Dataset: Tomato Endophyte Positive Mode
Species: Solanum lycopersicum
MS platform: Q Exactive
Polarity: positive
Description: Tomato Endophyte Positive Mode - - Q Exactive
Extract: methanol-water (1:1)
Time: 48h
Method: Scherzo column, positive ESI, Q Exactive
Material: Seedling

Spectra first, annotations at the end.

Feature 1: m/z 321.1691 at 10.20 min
> 60 %: m/z 275.1638 [C17H23O3+]
25–60 %: m/z 109.0648 [C7H9O+] 135.0440 [C8H7O2+] 151.0755 [C9H11O2+]
5–25 %: m/z 81.0700 [C6H9+] 119.0856 [C9H11+] 163.0392 [C9H7O3+] 181.0497 [C9H9O4+] 275.1994 303.1586 [C18H23O4+]
Feature 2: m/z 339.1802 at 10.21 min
> 60 %: m/z 275.1639 [C17H23O3+]
25–60 %: m/z 109.0648 [C7H9O+] 135.0441 [C8H7O2+] 151.0755 [C9H11O2+] 293.1743 [C17H25O4+]
5–25 %: m/z 81.0700 [C6H9+] 95.0855 [C7H11+] 181.0496 [C9H9O4+] 303.1586 [C18H23O4+] 321.1702 [C18H25O5+]
Feature 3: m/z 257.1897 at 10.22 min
> 60 %: m/z 145.1012 [C11H13+] 185.1325 [C14H17+] 257.1899 [C18H25O+ precursor]
25–60 %: m/z 129.0698 [C10H9+] 131.0855 [C10H11+] 143.0855 [C11H11+] 159.1169 [C12H15+] 239.1793 [C18H23+]
5–25 %: m/z 117.0698 [C9H9+] 157.1013 [C12H13+]
Feature 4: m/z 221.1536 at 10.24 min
> 60 %: m/z 93.0699 [C7H9+] 107.0855 [C8H11+]
25–60 %: m/z 79.0544 [C6H7+] 81.0700 [C6H9+] 91.0542 [C7H7+] 105.0699 [C8H9+] 119.0856 [C9H11+] 161.1325 [C12H17+] 221.1536 [C14H21O2+ precursor]
5–25 %: m/z 95.0855 [C7H11+]
Feature 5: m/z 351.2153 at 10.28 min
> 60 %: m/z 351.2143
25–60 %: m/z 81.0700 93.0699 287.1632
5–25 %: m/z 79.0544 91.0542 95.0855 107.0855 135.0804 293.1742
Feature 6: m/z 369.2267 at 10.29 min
> 60 %: m/z 93.0699 [C7H9+] 95.0855 [C7H11+] 109.1012 [C8H13+] 135.0805 [C9H11O+] 287.1635 [C18H23O3+]
25–60 %: m/z 81.0699 [C6H9+] 119.0857 [C9H11+] 121.0648 [C8H9O+] 305.1743 [C18H25O4+] 351.2173 [C20H31O5+]
Feature 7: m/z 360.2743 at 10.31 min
> 60 %: m/z 93.0699 [C7H9+] 121.1011 [C9H13+] 173.1172 [C9H17O3+]
25–60 %: m/z 71.0494 [C4H7O+] 79.0544 [C6H7+] 107.0855 [C8H11+] 109.1012 [C8H13+] 153.1275 [C10H17O+] 155.1066 [C9H15O2+] 275.2001 [C18H27O2+]
Feature 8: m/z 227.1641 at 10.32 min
> 60 %: m/z 71.0494 [C4H7O+]
25–60 %: m/z 81.0700 [C6H9+]
5–25 %: m/z 79.0544 [C6H7+] 93.0699 [C7H9+] 95.0855 [C7H11+] 107.0855 [C8H11+] 133.1012 [C10H13+] 135.1167 [C10H15+] 149.1324 [C11H17+] 159.1169 [C12H15+]
Feature 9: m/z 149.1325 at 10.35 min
> 60 %: m/z 81.0700 [C6H9+] 149.1325 [C11H17+ precursor]
25–60 %: m/z 79.0544 [C6H7+] 93.0699 [C7H9+] 107.0855 [C8H11+]
5–25 %: m/z 91.0542 [C7H7+] 95.0855 [C7H11+] 107.0491 121.1011 [C9H13+]
≤ 5 %: m/z 105.0699 [C8H9+]
Feature 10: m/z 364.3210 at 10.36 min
> 60 %: m/z 305.2467 [C20H33O2+] 364.3210 [C23H42NO2+ precursor]
25–60 %: m/z 79.0544 [C6H7+] 81.0700 [C6H9+] 93.0699 [C7H9+] 95.0855 [C7H11+]
5–25 %: m/z 91.0542 [C7H7+] 107.0855 [C8H11+] 109.1012 [C8H13+] 121.1011 [C9H13+]
Feature 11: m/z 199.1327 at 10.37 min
> 60 %: m/z 97.1012 [C7H13+] 125.0961 [C8H13O+]
25–60 %: m/z 79.0544 [C6H7+] 83.0856 [C6H11+] 93.0699 [C7H9+] 107.0855 [C8H11+]
5–25 %: m/z 81.0700 [C6H9+] 135.0803 [C9H11O+] 143.0856 157.1012
Feature 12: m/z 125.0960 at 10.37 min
> 60 %: m/z 125.0961 [C8H13O+ precursor]
25–60 %: m/z 81.0700 [C6H9+] 97.1012 [C7H13+]
5–25 %: m/z 79.0544 [C6H7+] 83.0492 [C5H7O+] 83.0856 [C6H11+] 84.9598 91.0542 [C7H7+] 107.0855 [C8H11+]
≤ 5 %: m/z 97.0648 [C6H9O+]

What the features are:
1 (321.1691): Composition C18H25O5+; not identified further.
2 (339.1802): Composition C18H27O6+; not identified further.
3 (257.1897): Composition C18H25O+; not identified further. (p = 1.00)
4 (221.1536): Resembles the [M+H-H2O]+ spectrum of Walleminone (C=C1CC(O)C(O)C(C)C(=O)CC2C1CC2(C)C, m/z 235.1693); the precursor differs by -CH2. That gives C14H21O2+. The scaffold is a hypothesis.
5 (351.2153): Not annotated.
6 (369.2267): Composition C20H33O6+; not identified further. (p = 1.00)
7 (360.2743): Ion C19H38NO5+, likely [M+NH4]+ of C19H34O5; structure open.
8 (227.1641): Composition C13H23O3+; not identified further. (p = 1.00)
9 (149.1325): Composition C11H17+; not identified further. (p = 1.00)
10 (364.3210): Ion C23H42NO2+, likely [M]+ of C23H42NO2; structure open. Class: Organonitrogen compounds. (p = 0.88)
11 (199.1327): Composition C11H19O3+; not identified further.
Candidates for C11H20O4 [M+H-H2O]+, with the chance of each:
  0.15 azelaic acid monoethyl ester, CCOC(=O)CCCCCCCC(=O)O
  0.85 something else
12 (125.0960): Composition C8H13O+; not identified further. May be an in-source fragment.
